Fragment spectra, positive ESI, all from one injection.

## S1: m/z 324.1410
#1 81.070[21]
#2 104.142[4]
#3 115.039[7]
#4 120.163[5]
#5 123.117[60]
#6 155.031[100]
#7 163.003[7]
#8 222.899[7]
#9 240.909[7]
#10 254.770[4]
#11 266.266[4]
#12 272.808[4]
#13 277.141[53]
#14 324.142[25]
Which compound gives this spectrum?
Ion C14H23NNaO6+, likely [M+Na]+ of C14H23NO6; structure open. Likely class: Fatty Acyls. Confidence 0.94. Elutes at 5.5 min.
Peak formulas, by exact mass: 81.070 C6H9+ | 115.039 C5H7O3+ | 123.117 C9H15+ | 155.031 C5H8NaO4+ | 324.142 C14H23NNaO6+ precursor

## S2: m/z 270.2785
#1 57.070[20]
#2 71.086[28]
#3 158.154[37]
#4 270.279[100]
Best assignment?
Ion C17H36NO+, likely [M+H]+ of C17H35NO; structure open. Confidence 0.97. Elutes at 7.7 min.
Peak formulas, by exact mass: 57.070 C4H9+ | 71.086 C5H11+ | 158.154 C9H20NO+ | 270.279 C17H36NO+ precursor
Possible structures for C17H35NO [M+H]+ (probability): N,N-bis(2-ethylhexyl)formamide, CCCCC(CC)CN(C=O)CC(CC)CCCC 0.28 | N,N-dioctylformamide, CCCCCCCCN(C=O)CCCCCCCC 0.06 | N-octylnonanamide, CCCCCCCCNC(=O)CCCCCCCC 0.04 | other 0.62

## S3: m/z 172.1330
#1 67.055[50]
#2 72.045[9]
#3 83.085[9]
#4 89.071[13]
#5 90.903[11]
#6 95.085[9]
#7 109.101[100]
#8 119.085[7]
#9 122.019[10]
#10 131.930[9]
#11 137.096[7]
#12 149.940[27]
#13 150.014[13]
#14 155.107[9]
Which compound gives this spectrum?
Composition C9H18NO2+; not identified further. Possibly formed in the source. Confidence 1.00. Elutes at 7.0 min.
Peak formulas, by exact mass: 67.055 C5H7+ | 83.085 C6H11+ loss of C3H7NO2 | 95.085 C7H11+ loss of C2H7NO2 | 109.101 C8H13+ loss of CH5NO2 | 119.085 C9H11+ loss of 2 H2O + NH3 | 137.096 C9H13O+ loss of H2O + NH3 | 155.107 C9H15O2+ loss of NH3

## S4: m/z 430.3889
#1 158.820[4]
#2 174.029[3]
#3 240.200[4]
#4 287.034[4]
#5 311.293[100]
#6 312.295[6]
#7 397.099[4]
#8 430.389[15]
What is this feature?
Composition C25H52NO4+; not identified further. Confidence 0.93. Elutes at 7.0 min.
Peak formulas, by exact mass: 311.293 C20H39O2+ | 430.389 C25H52NO4+ precursor

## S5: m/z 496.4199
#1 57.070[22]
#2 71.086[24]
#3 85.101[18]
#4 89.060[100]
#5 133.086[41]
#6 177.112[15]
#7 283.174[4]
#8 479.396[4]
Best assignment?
Ion C26H58NO7+, likely [M+NH4]+ of C26H54O7; structure open. Likely class: Organooxygen compounds. Confidence 0.99. Elutes at 7.7 min.
Peak formulas, by exact mass: 57.070 C4H9+ | 71.086 C5H11+ | 85.101 C6H13+ | 479.396 C26H55O7+ loss of NH3
Possible structures for C26H54O7 [M+NH4]+ (probability): 3,6,9,12,15,18-Hexaoxadotriacontan-1-ol, CCCCCCCCCCCCCCOCCOCCOCCOCCOCCOCCO 0.57 | other 0.43

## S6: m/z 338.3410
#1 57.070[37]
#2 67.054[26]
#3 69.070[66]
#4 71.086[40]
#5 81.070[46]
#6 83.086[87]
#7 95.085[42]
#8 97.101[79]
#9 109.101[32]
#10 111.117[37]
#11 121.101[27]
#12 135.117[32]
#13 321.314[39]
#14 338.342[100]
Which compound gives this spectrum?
Lipid FA 22:1 amide (C22H43NO, [M+H]+), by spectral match. Class: fatty acid amide. Elutes at 9.0 min.
Peak formulas, by exact mass: 57.070 C4H9+ | 67.054 C5H7+ | 69.070 C5H9+ | 71.086 C5H11+ | 81.070 C6H9+ | 83.086 C6H11+ | 95.085 C7H11+ | 97.101 C7H13+ | 109.101 C8H13+ | 111.117 C8H15+ | 121.101 C9H13+ | 135.117 C10H15+ | 321.314 C22H41O+ loss of NH3 | 338.342 C22H44NO+ precursor

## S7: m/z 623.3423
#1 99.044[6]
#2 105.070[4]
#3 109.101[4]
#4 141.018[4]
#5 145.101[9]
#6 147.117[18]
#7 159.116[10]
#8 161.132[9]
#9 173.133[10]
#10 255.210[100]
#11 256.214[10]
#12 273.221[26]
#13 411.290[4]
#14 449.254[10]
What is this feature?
Ion C33H51O11+, likely [M+H]+ of C33H50O11; structure open. Likely class: Steroids and steroid derivatives. Confidence 0.95. Elutes at 5.4 min.
Peak formulas, by exact mass: 99.044 C5H7O2+ | 105.070 C8H9+ | 141.018 C6H5O4+ | 145.101 C11H13+ | 147.117 C11H15+ | 159.116 C12H15+ | 161.132 C12H17+ | 173.133 C13H17+ | 255.210 C19H27+ | 273.221 C19H29O+ | 449.254 C25H37O7+
Possible structures for C33H50O11 [M+H]+ (probability): CC1C2C(CC3C4CCC5CC(OC6OC(C(=O)O)C(O)C(O)C6O)CCC5(C)C4CCC32C)OC12CCC(C(=O)O)CO2 (in silico) 0.14 | other 0.86

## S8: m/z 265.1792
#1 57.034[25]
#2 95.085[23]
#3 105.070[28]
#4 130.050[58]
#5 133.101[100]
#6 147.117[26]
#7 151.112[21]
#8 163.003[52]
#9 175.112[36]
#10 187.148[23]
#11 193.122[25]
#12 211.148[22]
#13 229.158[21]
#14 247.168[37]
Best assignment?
Composition C16H25O3+; not identified further. Confidence 0.94. Elutes at 5.3 min.
Peak formulas, by exact mass: 57.034 C3H5O+ | 95.085 C7H11+ | 105.070 C8H9+ | 133.101 C10H13+ | 147.117 C11H15+ | 151.112 C10H15O+ | 175.112 C12H15O+ loss of C4H10O2 | 187.148 C14H19+ loss of C2H6O3 | 193.122 C12H17O2+ loss of C4H8O | 211.148 C16H19+ loss of 3 H2O | 229.158 C16H21O+ loss of 2 H2O | 247.168 C16H23O2+ loss of H2O

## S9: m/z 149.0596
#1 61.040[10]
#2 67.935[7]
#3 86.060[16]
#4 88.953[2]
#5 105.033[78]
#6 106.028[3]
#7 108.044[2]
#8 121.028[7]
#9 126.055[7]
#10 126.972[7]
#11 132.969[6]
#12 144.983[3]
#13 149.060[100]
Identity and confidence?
Ion C9H9O2+, likely [M+H]+ of C9H8O2; structure open. Confidence 0.90. Elutes at 6.2 min.
Peak formulas, by exact mass: 105.033 C7H5O+ loss of C2H4O | 121.028 C7H5O2+ loss of C2H4 | 149.060 C9H9O2+ precursor
Possible structures for C9H8O2 [M+H]+ (probability): Vinyl benzoate, C=COC(=O)c1ccccc1 0.36 | 2,4-benzodioxepine, C1=c2ccccc2=COCO1 0.05 | other 0.59

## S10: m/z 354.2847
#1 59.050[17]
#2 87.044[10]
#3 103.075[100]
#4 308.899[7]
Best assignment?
Ion C17H40NO6+, likely [M+NH4]+ of C17H36O6; structure open. Likely class: Organooxygen compounds. Confidence 0.94. Elutes at 5.6 min.
Peak formulas, by exact mass: 59.050 C3H7O+ | 87.044 C4H7O2+ | 103.075 C5H11O2+
Possible structures for C17H36O6 [M+NH4]+ (probability): CCCCOCCOCCOCOCCOCCOCCCC 0.33 | other 0.67

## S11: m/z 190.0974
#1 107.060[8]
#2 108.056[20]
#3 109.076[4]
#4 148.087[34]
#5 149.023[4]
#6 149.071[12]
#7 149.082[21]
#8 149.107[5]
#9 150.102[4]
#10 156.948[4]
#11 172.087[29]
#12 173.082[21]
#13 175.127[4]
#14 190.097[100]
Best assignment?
Composition C10H12N3O+; not identified further. Confidence 1.00. Elutes at 9.2 min.
Peak formulas, by exact mass: 107.060 C6H7N2+ loss of C4H5NO | 108.056 C5H6N3+ loss of C5H6O | 109.076 C6H9N2+ loss of C4H3NO | 148.087 C8H10N3+ loss of C2H2O | 149.071 C8H9N2O+ loss of C2H3N | 172.087 C10H10N3+ loss of H2O | 190.097 C10H12N3O+ precursor

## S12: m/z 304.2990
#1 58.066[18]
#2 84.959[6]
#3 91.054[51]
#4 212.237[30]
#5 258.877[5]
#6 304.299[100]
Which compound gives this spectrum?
Benzododecinium, CCCCCCCCCCCC[N+](C)(C)Cc1ccccc1 or a close isomer (C21H38N, [M]+). Likely class: Benzene and substituted derivatives. Confidence 0.95. Elutes at 6.0 min.
Peak formulas, by exact mass: 58.066 C3H8N+ | 91.054 C7H7+ | 212.237 C14H30N+ loss of C7H8 | 304.299 C21H38N+ precursor
Possible structures for C21H38N [M]+ (probability): Benzododecinium, CCCCCCCCCCCC[N+](C)(C)Cc1ccccc1 0.95 | other 0.05

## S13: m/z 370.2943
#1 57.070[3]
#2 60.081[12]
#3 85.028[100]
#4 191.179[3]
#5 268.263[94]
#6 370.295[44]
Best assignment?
Composition C21H40NO4+; not identified further. Likely class: Fatty Acyls. Confidence 1.00. Elutes at 5.6 min.
Peak formulas, by exact mass: 60.081 C3H10N+ | 85.028 C4H5O2+ | 268.263 C17H34NO+ | 370.295 C21H40NO4+ precursor

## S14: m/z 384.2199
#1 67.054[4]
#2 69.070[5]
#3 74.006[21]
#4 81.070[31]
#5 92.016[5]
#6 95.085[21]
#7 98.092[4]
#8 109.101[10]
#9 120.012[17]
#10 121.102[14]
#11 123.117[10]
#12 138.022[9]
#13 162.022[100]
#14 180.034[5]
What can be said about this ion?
Composition C20H34NO4S+; not identified further. Confidence 0.98. Elutes at 5.5 min.
Peak formulas, by exact mass: 67.054 C5H7+ | 69.070 C5H9+ | 74.006 C2H4NS+ | 81.070 C6H9+ | 92.016 C2H6NOS+ | 95.085 C7H11+ | 109.101 C8H13+ | 120.012 C3H6NO2S+ | 121.102 C9H13+ | 123.117 C9H15+ | 138.022 C3H8NO3S+ | 162.022 C5H8NO3S+

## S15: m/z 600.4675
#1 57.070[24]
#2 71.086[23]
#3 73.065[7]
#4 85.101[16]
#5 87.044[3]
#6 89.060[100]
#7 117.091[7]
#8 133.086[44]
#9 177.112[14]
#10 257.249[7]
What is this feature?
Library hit: Polidocanol; C30H62O10; [M+NH4]+; CCCCCCCCCCCCOCCOCCOCCOCCOCCOCCOCCOCCOCCO. Chain isomers are possible. Belongs to Organic oxygen compounds > Organooxygen compounds. Elutes at 6.9 min.
Peak formulas, by exact mass: 57.070 C4H9+ | 71.086 C5H11+ | 73.065 C4H9O+ | 85.101 C6H13+ | 89.060 C4H9O2+ | 117.091 C6H13O2+ | 133.086 C6H13O3+ | 177.112 C8H17O4+

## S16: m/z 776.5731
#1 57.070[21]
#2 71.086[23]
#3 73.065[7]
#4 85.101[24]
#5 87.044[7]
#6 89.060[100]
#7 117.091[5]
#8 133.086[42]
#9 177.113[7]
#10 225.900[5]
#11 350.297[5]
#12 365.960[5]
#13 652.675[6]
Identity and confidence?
Ion C38H82NO14+, likely [M+NH4]+ of C38H78O14; structure open. Likely class: Organooxygen compounds. Confidence 0.92. Elutes at 6.9 min.
Peak formulas, by exact mass: 57.070 C4H9+ | 71.086 C5H11+ | 73.065 C4H9O+ | 85.101 C6H13+ | 87.044 C4H7O2+ | 89.060 C4H9O2+ | 117.091 C6H13O2+ | 133.086 C6H13O3+ | 177.113 C8H17O4+
Possible structures for C38H78O14 [M+NH4]+ (probability): CCCCCCCCCCCCOCCOCCOCCOCCOCCOCCOCCOCCOCCOCCOCCOCCOCCO 0.47 | other 0.53

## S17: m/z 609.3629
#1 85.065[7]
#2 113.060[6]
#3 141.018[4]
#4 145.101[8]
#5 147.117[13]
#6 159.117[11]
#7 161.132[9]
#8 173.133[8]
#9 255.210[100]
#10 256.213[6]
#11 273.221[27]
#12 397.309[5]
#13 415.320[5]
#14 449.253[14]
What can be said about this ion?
Ion C33H53O10+, likely [M+H]+ of C33H52O10; structure open. Likely class: Steroids and steroid derivatives. Confidence 0.97. Elutes at 5.5 min.
Peak formulas, by exact mass: 85.065 C5H9O+ | 113.060 C6H9O2+ | 141.018 C6H5O4+ | 145.101 C11H13+ | 147.117 C11H15+ | 159.117 C12H15+ | 161.132 C12H17+ | 173.133 C13H17+ | 255.210 C19H27+ | 273.221 C19H29O+ | 397.309 C27H41O2+ | 415.320 C27H43O3+ | 449.253 C25H37O7+

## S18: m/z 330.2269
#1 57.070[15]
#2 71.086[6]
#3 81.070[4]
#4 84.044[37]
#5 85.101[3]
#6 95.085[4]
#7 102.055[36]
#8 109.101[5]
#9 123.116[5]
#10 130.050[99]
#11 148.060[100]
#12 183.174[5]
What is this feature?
[M+H]+ of glutamate dodecanoic acid (C17H31NO5); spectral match. CCCCCCCCCCCC(=O)NC(CCC(=O)O)C(=O)O The spectrum does not place double bonds or branches. Elutes at 5.5 min.
Peak formulas, by exact mass: 57.070 C4H9+ | 71.086 C5H11+ | 81.070 C6H9+ | 84.044 C4H6NO+ | 85.101 C6H13+ | 95.085 C7H11+ | 102.055 C4H8NO2+ | 109.101 C8H13+ | 123.116 C9H15+ | 130.050 C5H8NO3+ | 148.060 C5H10NO4+ | 183.174 C12H23O+

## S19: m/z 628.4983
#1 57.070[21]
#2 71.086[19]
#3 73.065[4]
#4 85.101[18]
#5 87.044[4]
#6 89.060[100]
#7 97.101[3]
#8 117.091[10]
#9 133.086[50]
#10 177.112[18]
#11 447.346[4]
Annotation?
Ion C32H70NO10+, likely [M+NH4]+ of C32H66O10; structure open. Likely class: Organooxygen compounds. Confidence 0.96. Elutes at 7.6 min.
Peak formulas, by exact mass: 57.070 C4H9+ | 71.086 C5H11+ | 73.065 C4H9O+ | 85.101 C6H13+ | 89.060 C4H9O2+ | 117.091 C6H13O2+ | 133.086 C6H13O3+ | 177.112 C8H17O4+
Possible structures for C32H66O10 [M+NH4]+ (probability): CCCCCCCCCCCCCCOCCOCCOCCOCCOCCOCCOCCOCCOCCO 0.50 | other 0.50

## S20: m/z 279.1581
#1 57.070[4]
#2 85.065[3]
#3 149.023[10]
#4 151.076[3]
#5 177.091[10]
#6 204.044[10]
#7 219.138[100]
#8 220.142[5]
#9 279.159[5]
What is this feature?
Composition C16H23O4+; not identified further. Confidence 1.00. Elutes at 5.4 min.
Peak formulas, by exact mass: 149.023 C8H5O3+ | 177.091 C11H13O2+ | 219.138 C14H19O2+ loss of C2H4O2 | 279.159 C16H23O4+ precursor

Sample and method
Organism: Homo sapiens
Mass spectrometer: Q Exactive
Study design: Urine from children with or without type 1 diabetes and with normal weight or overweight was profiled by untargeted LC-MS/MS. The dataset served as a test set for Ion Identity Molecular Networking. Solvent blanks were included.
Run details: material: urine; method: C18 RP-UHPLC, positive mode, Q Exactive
Data set: IIN - Seed Urine Data
